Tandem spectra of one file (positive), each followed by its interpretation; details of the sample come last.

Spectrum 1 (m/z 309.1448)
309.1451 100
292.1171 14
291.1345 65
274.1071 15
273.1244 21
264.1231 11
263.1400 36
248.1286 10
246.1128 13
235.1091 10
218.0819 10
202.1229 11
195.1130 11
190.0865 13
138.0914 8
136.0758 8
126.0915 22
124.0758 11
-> The ion is C15H21N2O5+. Elutes at 226 s.
Peaks:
124.0758 C7H10NO+
126.0915 C7H12NO+
136.0758 C8H10NO+
138.0914 C8H12NO+
190.0865 C11H12NO2+
195.1130 C10H15N2O2+
202.1229 C13H16NO+
218.0819 C12H12NO3+ (loss of C3H9NO2)
246.1128 C14H16NO3+ (loss of CH5NO2)
248.1286 C14H18NO3+ (loss of CH3NO2)
263.1400 C14H19N2O3+ (loss of CH2O2)
264.1231 C14H18NO4+ (loss of CH3NO)
273.1244 C15H17N2O3+ (loss of 2 H2O)
274.1071 C15H16NO4+ (loss of H2O + NH3)
291.1345 C15H19N2O4+ (loss of H2O)
309.1451 C15H21N2O5+ precursor

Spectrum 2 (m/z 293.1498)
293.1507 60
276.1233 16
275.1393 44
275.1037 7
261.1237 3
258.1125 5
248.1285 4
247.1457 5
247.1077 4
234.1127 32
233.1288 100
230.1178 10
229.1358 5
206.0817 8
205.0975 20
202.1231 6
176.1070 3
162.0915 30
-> The ion is C15H21N2O4+. Elutes at 208 s.
Peaks:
162.0915 C10H12NO+
202.1231 C13H16NO+ (loss of C2H5NO3)
205.0975 C11H13N2O2+ (loss of C4H8O2)
206.0817 C11H12NO3+ (loss of C4H9NO)
230.1178 C14H16NO2+ (loss of CH5NO2)
233.1288 C13H17N2O2+ (loss of C2H4O2)
234.1127 C13H16NO3+ (loss of C2H5NO)
258.1125 C15H16NO3+ (loss of H2O + NH3)
275.1393 C15H19N2O3+ (loss of H2O)
276.1233 C15H18NO4+ (loss of NH3)
293.1507 C15H21N2O4+ precursor

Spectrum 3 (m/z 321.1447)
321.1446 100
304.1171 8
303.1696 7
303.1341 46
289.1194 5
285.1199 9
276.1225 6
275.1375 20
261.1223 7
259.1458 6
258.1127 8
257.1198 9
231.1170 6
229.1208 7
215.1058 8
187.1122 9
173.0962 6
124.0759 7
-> The ion is C16H21N2O5+. Elutes at 229 s.
Peaks:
124.0759 C7H10NO+
173.0962 C12H13O+
187.1122 C13H15O+
258.1127 C15H16NO3+ (loss of CH5NO2)
276.1225 C15H18NO4+ (loss of CH3NO)
289.1194 C15H17N2O4+ (loss of CH4O)
303.1341 C16H19N2O4+ (loss of H2O)
321.1446 C16H21N2O5+ precursor

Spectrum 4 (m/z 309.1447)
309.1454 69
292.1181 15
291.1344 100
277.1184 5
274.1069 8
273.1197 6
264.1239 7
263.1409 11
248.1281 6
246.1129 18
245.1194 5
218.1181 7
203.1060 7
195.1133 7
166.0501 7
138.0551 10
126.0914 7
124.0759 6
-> The ion is C15H21N2O5+. Elutes at 213 s.
Peaks:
124.0759 C7H10NO+
126.0914 C7H12NO+
138.0551 C7H8NO2+
166.0501 C8H8NO3+
195.1133 C10H15N2O2+
203.1060 C13H15O2+
218.1181 C13H16NO2+ (loss of C2H5NO3)
246.1129 C14H16NO3+ (loss of CH5NO2)
248.1281 C14H18NO3+ (loss of CH3NO2)
264.1239 C14H18NO4+ (loss of CH3NO)
274.1069 C15H16NO4+ (loss of H2O + NH3)
277.1184 C14H17N2O4+ (loss of CH4O)
291.1344 C15H19N2O4+ (loss of H2O)
292.1181 C15H18NO5+ (loss of NH3)
309.1454 C15H21N2O5+ precursor

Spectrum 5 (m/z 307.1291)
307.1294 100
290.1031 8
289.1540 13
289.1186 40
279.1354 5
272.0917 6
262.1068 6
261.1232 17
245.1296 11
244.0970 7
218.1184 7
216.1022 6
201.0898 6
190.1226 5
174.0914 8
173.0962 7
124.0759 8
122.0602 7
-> The ion is C15H19N2O5+. Elutes at 211 s.
Peaks:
122.0602 C7H8NO+
124.0759 C7H10NO+
173.0962 C12H13O+
174.0914 C11H12NO+
190.1226 C12H16NO+
216.1022 C13H14NO2+ (loss of C2H5NO3)
218.1184 C13H16NO2+ (loss of C2H3NO3)
244.0970 C14H14NO3+ (loss of CH5NO2)
245.1296 C14H17N2O2+ (loss of CH2O3)
261.1232 C14H17N2O3+ (loss of CH2O2)
262.1068 C14H16NO4+ (loss of CH3NO)
272.0917 C15H14NO4+ (loss of H2O + NH3)
289.1186 C15H17N2O4+ (loss of H2O)
290.1031 C15H16NO5+ (loss of NH3)
307.1294 C15H19N2O5+ precursor

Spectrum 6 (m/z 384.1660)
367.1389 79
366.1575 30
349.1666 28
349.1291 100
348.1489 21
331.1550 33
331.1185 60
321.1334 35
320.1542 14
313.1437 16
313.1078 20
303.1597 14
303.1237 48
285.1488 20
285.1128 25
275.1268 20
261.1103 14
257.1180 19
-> Ion C18H26NO8+, likely [M+NH4]+ of C18H22O8; structure open. Elutes at 225 s.
Peaks:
257.1180 C16H17O3+
285.1128 C17H17O4+ (loss of CH9NO4)
303.1237 C17H19O5+ (loss of CH7NO3)
313.1078 C18H17O5+ (loss of H9NO3)
321.1334 C17H21O6+ (loss of CH5NO2)
331.1185 C18H19O6+ (loss of 2 H2O + NH3)
349.1291 C18H21O7+ (loss of H2O + NH3)
367.1389 C18H23O8+ (loss of NH3)

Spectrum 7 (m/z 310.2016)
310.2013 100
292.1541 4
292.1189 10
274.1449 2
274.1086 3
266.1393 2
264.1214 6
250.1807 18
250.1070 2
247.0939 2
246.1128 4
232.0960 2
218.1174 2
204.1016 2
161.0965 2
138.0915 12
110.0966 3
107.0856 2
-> The ion is C17H28NO4+. Elutes at 224 s.
Peaks:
107.0856 C8H11+
110.0966 C7H12N+
138.0915 C8H12NO+
161.0965 C11H13O+
250.1807 C15H24NO2+ (loss of C2H4O2)
266.1393 C14H20NO4+ (loss of C3H8)
310.2013 C17H28NO4+ precursor

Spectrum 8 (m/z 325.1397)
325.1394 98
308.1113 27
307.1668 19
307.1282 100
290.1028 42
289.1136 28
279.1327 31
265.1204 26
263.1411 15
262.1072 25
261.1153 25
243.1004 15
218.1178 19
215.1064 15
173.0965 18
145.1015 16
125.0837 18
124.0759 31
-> The ion is C15H21N2O6+. Elutes at 211 s.
Peaks:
124.0759 C7H10NO+
145.1015 C11H13+
173.0965 C12H13O+
215.1064 C14H15O2+
218.1178 C13H16NO2+
262.1072 C14H16NO4+ (loss of CH5NO2)
290.1028 C15H16NO5+ (loss of H2O + NH3)
307.1282 C15H19N2O5+ (loss of H2O)
325.1394 C15H21N2O6+ precursor

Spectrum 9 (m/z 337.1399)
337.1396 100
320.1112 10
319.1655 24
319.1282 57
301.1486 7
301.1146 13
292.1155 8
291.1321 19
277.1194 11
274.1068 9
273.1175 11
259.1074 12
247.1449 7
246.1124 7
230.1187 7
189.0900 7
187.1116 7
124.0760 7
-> The ion is C16H21N2O6+. Elutes at 203 s.
Peaks:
124.0760 C7H10NO+
187.1116 C13H15O+
230.1187 C14H16NO2+
246.1124 C14H16NO3+ (loss of C2H5NO3)
247.1449 C14H19N2O2+ (loss of C2H2O4)
259.1074 C14H15N2O3+ (loss of C2H6O3)
274.1068 C15H16NO4+ (loss of CH5NO2)
277.1194 C14H17N2O4+ (loss of C2H4O2)
319.1282 C16H19N2O5+ (loss of H2O)
337.1396 C16H21N2O6+ precursor

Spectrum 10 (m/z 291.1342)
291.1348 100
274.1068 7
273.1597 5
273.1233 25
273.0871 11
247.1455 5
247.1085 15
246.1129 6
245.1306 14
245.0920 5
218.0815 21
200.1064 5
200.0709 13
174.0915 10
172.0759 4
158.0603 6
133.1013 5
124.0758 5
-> The ion is C15H19N2O4+. Elutes at 208 s.
Peaks:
124.0758 C7H10NO+
133.1013 C10H13+
158.0603 C10H8NO+
172.0759 C11H10NO+
174.0915 C11H12NO+
200.0709 C12H10NO2+ (loss of C3H9NO2)
200.1064 C13H14NO+ (loss of C2H5NO3)
218.0815 C12H12NO3+ (loss of C3H7NO)
245.0920 C13H13N2O3+ (loss of C2H6O)
246.1129 C14H16NO3+ (loss of CH3NO)
247.1085 C13H15N2O3+ (loss of C2H4O)
273.1233 C15H17N2O3+ (loss of H2O)
274.1068 C15H16NO4+ (loss of NH3)
291.1348 C15H19N2O4+ precursor

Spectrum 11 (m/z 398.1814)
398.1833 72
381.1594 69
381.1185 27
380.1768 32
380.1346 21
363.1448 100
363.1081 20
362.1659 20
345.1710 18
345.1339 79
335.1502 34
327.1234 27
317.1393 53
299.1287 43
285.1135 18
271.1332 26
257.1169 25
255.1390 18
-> Ion C19H28NO8+, likely [M+NH4]+ of C19H24O8; structure open. Elutes at 229 s.
Peaks:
255.1390 C17H19O2+
257.1169 C16H17O3+
271.1332 C17H19O3+
299.1287 C18H19O4+ (loss of CH9NO4)
317.1393 C18H21O5+ (loss of CH7NO3)
327.1234 C19H19O5+ (loss of H9NO3)
335.1502 C18H23O6+ (loss of CH5NO2)
345.1339 C19H21O6+ (loss of 2 H2O + NH3)
363.1448 C19H23O7+ (loss of H2O + NH3)
398.1833 C19H28NO8+ precursor

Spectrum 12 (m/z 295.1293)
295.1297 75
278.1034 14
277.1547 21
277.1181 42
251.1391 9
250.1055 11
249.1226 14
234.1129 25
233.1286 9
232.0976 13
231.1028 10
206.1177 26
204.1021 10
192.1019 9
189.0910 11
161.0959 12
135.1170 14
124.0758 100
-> The ion is C14H19N2O5+. Elutes at 205 s.
Peaks:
124.0758 C7H10NO+
135.1170 C10H15+
161.0959 C11H13O+
189.0910 C12H13O2+
192.1019 C11H14NO2+
204.1021 C12H14NO2+ (loss of C2H5NO3)
206.1177 C12H16NO2+ (loss of C2H3NO3)
232.0976 C13H14NO3+ (loss of CH5NO2)
233.1286 C13H17N2O2+ (loss of CH2O3)
234.1129 C13H16NO3+ (loss of CH3NO2)
249.1226 C13H17N2O3+ (loss of CH2O2)
251.1391 C13H19N2O3+ (loss of CO2)
277.1181 C14H17N2O4+ (loss of H2O)
278.1034 C14H16NO5+ (loss of NH3)
295.1297 C14H19N2O5+ precursor

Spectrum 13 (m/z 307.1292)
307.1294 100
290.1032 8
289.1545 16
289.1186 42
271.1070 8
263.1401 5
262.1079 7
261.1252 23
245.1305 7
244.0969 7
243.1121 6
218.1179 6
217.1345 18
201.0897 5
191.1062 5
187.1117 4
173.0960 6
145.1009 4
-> The ion is C15H19N2O5+. Elutes at 205 s.
Peaks:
145.1009 C11H13+
173.0960 C12H13O+
187.1117 C13H15O+
191.1062 C12H15O2+
217.1345 C13H17N2O+ (loss of C2H2O4)
218.1179 C13H16NO2+ (loss of C2H3NO3)
243.1121 C14H15N2O2+ (loss of CH2O2 + H2O)
244.0969 C14H14NO3+ (loss of CH5NO2)
262.1079 C14H16NO4+ (loss of CH3NO)
263.1401 C14H19N2O3+ (loss of CO2)
271.1070 C15H15N2O3+ (loss of 2 H2O)
289.1186 C15H17N2O4+ (loss of H2O)
290.1032 C15H16NO5+ (loss of NH3)
307.1294 C15H19N2O5+ precursor

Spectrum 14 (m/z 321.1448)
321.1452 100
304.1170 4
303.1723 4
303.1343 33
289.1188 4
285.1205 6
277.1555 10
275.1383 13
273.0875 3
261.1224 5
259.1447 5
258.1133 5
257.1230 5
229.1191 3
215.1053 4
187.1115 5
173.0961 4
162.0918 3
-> Best ion formula, uncertain: C16H21N2O5+. Elutes at 209 s.
Peaks:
162.0918 C10H12NO+
173.0961 C12H13O+
187.1115 C13H15O+
229.1191 C10H17N2O4+ (loss of C6H4O)
258.1133 C15H16NO3+ (loss of CH5NO2)
259.1447 C15H19N2O2+ (loss of CH2O3)
273.0875 C14H13N2O4+ (loss of C2H8O)
275.1383 C15H19N2O3+ (loss of CH2O2)
277.1555 C15H21N2O3+ (loss of CO2)
289.1188 C15H17N2O4+ (loss of CH4O)
303.1343 C16H19N2O4+ (loss of H2O)
321.1452 C16H21N2O5+ precursor

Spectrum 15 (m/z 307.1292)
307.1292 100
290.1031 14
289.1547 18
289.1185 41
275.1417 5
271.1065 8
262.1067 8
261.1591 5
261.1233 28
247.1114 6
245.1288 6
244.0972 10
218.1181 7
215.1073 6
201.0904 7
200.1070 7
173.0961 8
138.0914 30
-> Best ion formula, uncertain: C15H19N2O5+. Elutes at 217 s.
Peaks:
138.0914 C8H12NO+
173.0961 C12H13O+
200.1070 C13H14NO+
201.0904 C13H13O2+
215.1073 C14H15O2+ (loss of CH4N2O3)
218.1181 C13H16NO2+ (loss of C2H3NO3)
244.0972 C14H14NO3+ (loss of CH5NO2)
245.1288 C14H17N2O2+ (loss of CH2O3)
261.1233 C14H17N2O3+ (loss of CH2O2)
262.1067 C14H16NO4+ (loss of CH3NO)
289.1185 C15H17N2O4+ (loss of H2O)
290.1031 C15H16NO5+ (loss of NH3)
307.1292 C15H19N2O5+ precursor

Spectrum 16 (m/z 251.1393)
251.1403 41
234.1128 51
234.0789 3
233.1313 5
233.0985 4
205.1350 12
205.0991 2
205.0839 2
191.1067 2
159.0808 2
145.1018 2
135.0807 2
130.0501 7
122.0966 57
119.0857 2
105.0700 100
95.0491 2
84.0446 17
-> Ion C13H19N2O3+, likely [M+H]+ of C13H18N2O3; structure open. Elutes at 215 s.
Structure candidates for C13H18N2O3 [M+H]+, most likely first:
2-amino-5-oxo-5-(2-phenylethylamino)pentanoic acid, NC(CCC(=O)NCCc1ccccc1)C(=O)O (in silico), p=0.23
something else, p=0.77
Peaks:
84.0446 C4H6NO+
105.0700 C8H9+
122.0966 C8H12N+
130.0501 C5H8NO3+
234.1128 C13H16NO3+ (loss of NH3)
251.1403 C13H19N2O3+ precursor

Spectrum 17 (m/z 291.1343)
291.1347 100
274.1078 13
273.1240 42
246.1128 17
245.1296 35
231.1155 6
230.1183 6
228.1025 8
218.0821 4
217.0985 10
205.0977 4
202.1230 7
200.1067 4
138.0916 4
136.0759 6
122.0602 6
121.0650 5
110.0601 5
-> The ion is C15H19N2O4+. Elutes at 227 s.
Peaks:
110.0601 C6H8NO+
121.0650 C8H9O+
122.0602 C7H8NO+
136.0759 C8H10NO+
138.0916 C8H12NO+
200.1067 C13H14NO+ (loss of C2H5NO3)
202.1230 C13H16NO+ (loss of C2H3NO3)
205.0977 C11H13N2O2+ (loss of C4H6O2)
218.0821 C12H12NO3+ (loss of C3H7NO)
228.1025 C14H14NO2+ (loss of CH5NO2)
230.1183 C14H16NO2+ (loss of CH3NO2)
245.1296 C14H17N2O2+ (loss of CH2O2)
246.1128 C14H16NO3+ (loss of CH3NO)
273.1240 C15H17N2O3+ (loss of H2O)
274.1078 C15H16NO4+ (loss of NH3)
291.1347 C15H19N2O4+ precursor

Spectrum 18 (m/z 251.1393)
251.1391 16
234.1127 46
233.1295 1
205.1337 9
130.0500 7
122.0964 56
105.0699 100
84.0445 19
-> Ion C13H19N2O3+, likely [M+H]+ of C13H18N2O3; structure open. Class: Carboxylic acids and derivatives. Elutes at 209 s.
Structure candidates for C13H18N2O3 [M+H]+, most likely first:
2-amino-5-oxo-5-(2-phenylethylamino)pentanoic acid, NC(CCC(=O)NCCc1ccccc1)C(=O)O (in silico), p=0.23
something else, p=0.77
Peaks:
84.0445 C4H6NO+
105.0699 C8H9+
122.0964 C8H12N+
130.0500 C5H8NO3+
205.1337 C12H17N2O+ (loss of CH2O2)
234.1127 C13H16NO3+ (loss of NH3)
251.1391 C13H19N2O3+ precursor

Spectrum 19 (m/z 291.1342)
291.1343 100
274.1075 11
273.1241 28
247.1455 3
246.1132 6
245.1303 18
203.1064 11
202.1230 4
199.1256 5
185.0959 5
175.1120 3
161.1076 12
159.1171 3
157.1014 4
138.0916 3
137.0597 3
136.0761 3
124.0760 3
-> The ion is C15H19N2O4+. Elutes at 221 s.
Peaks:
124.0760 C7H10NO+
136.0761 C8H10NO+
137.0597 C8H9O2+
138.0916 C8H12NO+
157.1014 C12H13+
159.1171 C12H15+
161.1076 C10H13N2+
175.1120 C12H15O+
185.0959 C13H13O+
202.1230 C13H16NO+ (loss of C2H3NO3)
203.1064 C13H15O2+ (loss of C2H4N2O2)
246.1132 C14H16NO3+ (loss of CH3NO)
273.1241 C15H17N2O3+ (loss of H2O)
274.1075 C15H16NO4+ (loss of NH3)
291.1343 C15H19N2O4+ precursor

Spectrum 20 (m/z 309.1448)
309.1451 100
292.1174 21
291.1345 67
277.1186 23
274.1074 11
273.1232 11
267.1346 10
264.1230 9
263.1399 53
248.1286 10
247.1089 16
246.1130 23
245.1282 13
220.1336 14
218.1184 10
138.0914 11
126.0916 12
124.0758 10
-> The ion is C15H21N2O5+. Elutes at 219 s.
Peaks:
124.0758 C7H10NO+
126.0916 C7H12NO+
138.0914 C8H12NO+
218.1184 C13H16NO2+ (loss of C2H5NO3)
220.1336 C13H18NO2+ (loss of C2H3NO3)
245.1282 C14H17N2O2+ (loss of CH2O2 + H2O)
246.1130 C14H16NO3+ (loss of CH5NO2)
248.1286 C14H18NO3+ (loss of CH3NO2)
263.1399 C14H19N2O3+ (loss of CH2O2)
264.1230 C14H18NO4+ (loss of CH3NO)
267.1346 C13H19N2O4+ (loss of C2H2O)
273.1232 C15H17N2O3+ (loss of 2 H2O)
274.1074 C15H16NO4+ (loss of H2O + NH3)
277.1186 C14H17N2O4+ (loss of CH4O)
291.1345 C15H19N2O4+ (loss of H2O)
292.1174 C15H18NO5+ (loss of NH3)
309.1451 C15H21N2O5+ precursor

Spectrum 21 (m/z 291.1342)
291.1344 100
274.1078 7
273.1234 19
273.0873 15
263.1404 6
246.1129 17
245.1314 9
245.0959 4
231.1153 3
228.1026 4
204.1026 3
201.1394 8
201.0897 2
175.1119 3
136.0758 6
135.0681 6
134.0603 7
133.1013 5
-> The ion is C15H19N2O4+. Elutes at 215 s.
Peaks:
133.1013 C10H13+
134.0603 C8H8NO+
135.0681 C8H9NO+•
136.0758 C8H10NO+
175.1119 C12H15O+
201.1394 C13H17N2+ (loss of C2H2O4)
204.1026 C12H14NO2+ (loss of C3H5NO2)
228.1026 C14H14NO2+ (loss of CH5NO2)
246.1129 C14H16NO3+ (loss of CH3NO)
273.1234 C15H17N2O3+ (loss of H2O)
274.1078 C15H16NO4+ (loss of NH3)
291.1344 C15H19N2O4+ precursor

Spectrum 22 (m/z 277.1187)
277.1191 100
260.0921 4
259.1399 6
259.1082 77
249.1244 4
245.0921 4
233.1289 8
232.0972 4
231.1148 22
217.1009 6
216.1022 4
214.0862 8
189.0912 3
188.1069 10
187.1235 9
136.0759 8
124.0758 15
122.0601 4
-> Ion C14H17N2O4+, likely [M+H]+ of C14H16N2O4; structure open. Elutes at 210 s.
Peaks:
122.0601 C7H8NO+
124.0758 C7H10NO+
136.0759 C8H10NO+
187.1235 C12H15N2+ (loss of C2H2O4)
188.1069 C12H14NO+ (loss of C2H3NO3)
189.0912 C12H13O2+ (loss of C2H4N2O2)
214.0862 C13H12NO2+ (loss of CH5NO2)
216.1022 C13H14NO2+ (loss of CH3NO2)
232.0972 C13H14NO3+ (loss of CH3NO)
233.1289 C13H17N2O2+ (loss of CO2)
245.0921 C13H13N2O3+ (loss of CH4O)
249.1244 C13H17N2O3+ (loss of CO)
259.1082 C14H15N2O3+ (loss of H2O)
260.0921 C14H14NO4+ (loss of NH3)
277.1191 C14H17N2O4+ precursor

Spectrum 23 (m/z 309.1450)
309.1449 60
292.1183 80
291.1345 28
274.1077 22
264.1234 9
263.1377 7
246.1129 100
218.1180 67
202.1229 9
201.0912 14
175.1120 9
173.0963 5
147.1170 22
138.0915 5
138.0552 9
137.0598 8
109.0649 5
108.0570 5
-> The ion is C15H21N2O5+. Elutes at 232 s.
Peaks:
109.0649 C7H9O+
137.0598 C8H9O2+
138.0552 C7H8NO2+
138.0915 C8H12NO+
147.1170 C11H15+
173.0963 C12H13O+
175.1120 C12H15O+
201.0912 C13H13O2+
202.1229 C13H16NO+
218.1180 C13H16NO2+ (loss of C2H5NO3)
246.1129 C14H16NO3+ (loss of CH5NO2)
264.1234 C14H18NO4+ (loss of CH3NO)
274.1077 C15H16NO4+ (loss of H2O + NH3)
291.1345 C15H19N2O4+ (loss of H2O)
292.1183 C15H18NO5+ (loss of NH3)
309.1449 C15H21N2O5+ precursor

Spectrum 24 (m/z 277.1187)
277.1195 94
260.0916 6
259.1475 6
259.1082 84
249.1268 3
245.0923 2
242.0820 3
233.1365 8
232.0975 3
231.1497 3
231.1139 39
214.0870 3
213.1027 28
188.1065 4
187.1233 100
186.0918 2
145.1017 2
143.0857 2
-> The ion is C14H17N2O4+. Elutes at 204 s.
Peaks:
187.1233 C12H15N2+ (loss of C2H2O4)
213.1027 C13H13N2O+ (loss of CH2O2 + H2O)
231.1139 C13H15N2O2+ (loss of CH2O2)
259.1082 C14H15N2O3+ (loss of H2O)
260.0916 C14H14NO4+ (loss of NH3)
277.1195 C14H17N2O4+ precursor

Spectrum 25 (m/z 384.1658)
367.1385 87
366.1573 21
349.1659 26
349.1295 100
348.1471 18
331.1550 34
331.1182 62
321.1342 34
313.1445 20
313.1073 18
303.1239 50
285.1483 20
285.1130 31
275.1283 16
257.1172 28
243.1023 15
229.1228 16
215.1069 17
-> The ion is C18H26NO8+. Elutes at 231 s.
Peaks:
215.1069 C14H15O2+
229.1228 C15H17O2+
243.1023 C15H15O3+
257.1172 C16H17O3+
275.1283 C16H19O4+
285.1130 C17H17O4+ (loss of CH9NO4)
303.1239 C17H19O5+ (loss of CH7NO3)
313.1073 C18H17O5+ (loss of H9NO3)
321.1342 C17H21O6+ (loss of CH5NO2)
331.1182 C18H19O6+ (loss of 2 H2O + NH3)
349.1295 C18H21O7+ (loss of H2O + NH3)
367.1385 C18H23O8+ (loss of NH3)

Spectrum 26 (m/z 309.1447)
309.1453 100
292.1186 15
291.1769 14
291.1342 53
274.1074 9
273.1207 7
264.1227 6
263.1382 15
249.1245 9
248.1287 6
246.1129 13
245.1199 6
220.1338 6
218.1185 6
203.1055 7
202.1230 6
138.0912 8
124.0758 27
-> The ion is C15H21N2O5+. Elutes at 207 s.
Peaks:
124.0758 C7H10NO+
138.0912 C8H12NO+
202.1230 C13H16NO+
218.1185 C13H16NO2+ (loss of C2H5NO3)
220.1338 C13H18NO2+ (loss of C2H3NO3)
246.1129 C14H16NO3+ (loss of CH5NO2)
248.1287 C14H18NO3+ (loss of CH3NO2)
249.1245 C13H17N2O3+ (loss of C2H4O2)
264.1227 C14H18NO4+ (loss of CH3NO)
274.1074 C15H16NO4+ (loss of H2O + NH3)
291.1342 C15H19N2O4+ (loss of H2O)
292.1186 C15H18NO5+ (loss of NH3)
309.1453 C15H21N2O5+ precursor

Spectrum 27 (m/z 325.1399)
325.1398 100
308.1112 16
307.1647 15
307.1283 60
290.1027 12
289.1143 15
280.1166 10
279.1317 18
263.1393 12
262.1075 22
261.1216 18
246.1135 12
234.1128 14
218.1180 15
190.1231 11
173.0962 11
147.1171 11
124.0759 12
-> The ion is C15H21N2O6+. Elutes at 205 s.
Peaks:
124.0759 C7H10NO+
147.1171 C11H15+
173.0962 C12H13O+
190.1231 C12H16NO+
218.1180 C13H16NO2+
234.1128 C13H16NO3+ (loss of C2H5NO3)
246.1135 C14H16NO3+ (loss of CH5NO3)
262.1075 C14H16NO4+ (loss of CH5NO2)
263.1393 C14H19N2O3+ (loss of CH2O3)
290.1027 C15H16NO5+ (loss of H2O + NH3)
307.1283 C15H19N2O5+ (loss of H2O)
325.1398 C15H21N2O6+ precursor

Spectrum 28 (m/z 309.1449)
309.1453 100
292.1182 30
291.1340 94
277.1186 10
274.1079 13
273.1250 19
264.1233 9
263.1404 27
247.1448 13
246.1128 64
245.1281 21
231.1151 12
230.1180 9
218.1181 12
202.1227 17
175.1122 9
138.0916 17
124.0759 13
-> The ion is C15H21N2O5+. Elutes at 202 s.
Peaks:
124.0759 C7H10NO+
138.0916 C8H12NO+
175.1122 C12H15O+
202.1227 C13H16NO+
218.1181 C13H16NO2+ (loss of C2H5NO3)
230.1180 C14H16NO2+ (loss of CH5NO3)
245.1281 C14H17N2O2+ (loss of CH2O2 + H2O)
246.1128 C14H16NO3+ (loss of CH5NO2)
247.1448 C14H19N2O2+ (loss of CH2O3)
264.1233 C14H18NO4+ (loss of CH3NO)
274.1079 C15H16NO4+ (loss of H2O + NH3)
277.1186 C14H17N2O4+ (loss of CH4O)
291.1340 C15H19N2O4+ (loss of H2O)
292.1182 C15H18NO5+ (loss of NH3)
309.1453 C15H21N2O5+ precursor

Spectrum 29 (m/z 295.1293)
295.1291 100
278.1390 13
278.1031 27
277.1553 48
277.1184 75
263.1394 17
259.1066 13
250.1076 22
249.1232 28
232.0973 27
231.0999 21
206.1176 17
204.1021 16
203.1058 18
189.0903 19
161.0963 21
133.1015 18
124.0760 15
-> The ion is C14H19N2O5+. Elutes at 220 s.
Peaks:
124.0760 C7H10NO+
133.1015 C10H13+
161.0963 C11H13O+
189.0903 C12H13O2+
203.1058 C13H15O2+ (loss of CH4N2O3)
204.1021 C12H14NO2+ (loss of C2H5NO3)
206.1176 C12H16NO2+ (loss of C2H3NO3)
232.0973 C13H14NO3+ (loss of CH5NO2)
249.1232 C13H17N2O3+ (loss of CH2O2)
250.1076 C13H16NO4+ (loss of CH3NO)
277.1184 C14H17N2O4+ (loss of H2O)
278.1031 C14H16NO5+ (loss of NH3)
295.1291 C14H19N2O5+ precursor

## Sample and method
Source given for the study: environmental samples
Acquired on: Q Exactive
Method: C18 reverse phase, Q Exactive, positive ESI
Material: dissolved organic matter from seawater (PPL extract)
Extract: solid phase extraction (PPL), methanol
Dataset: Lab ETNP 2017 and 2018
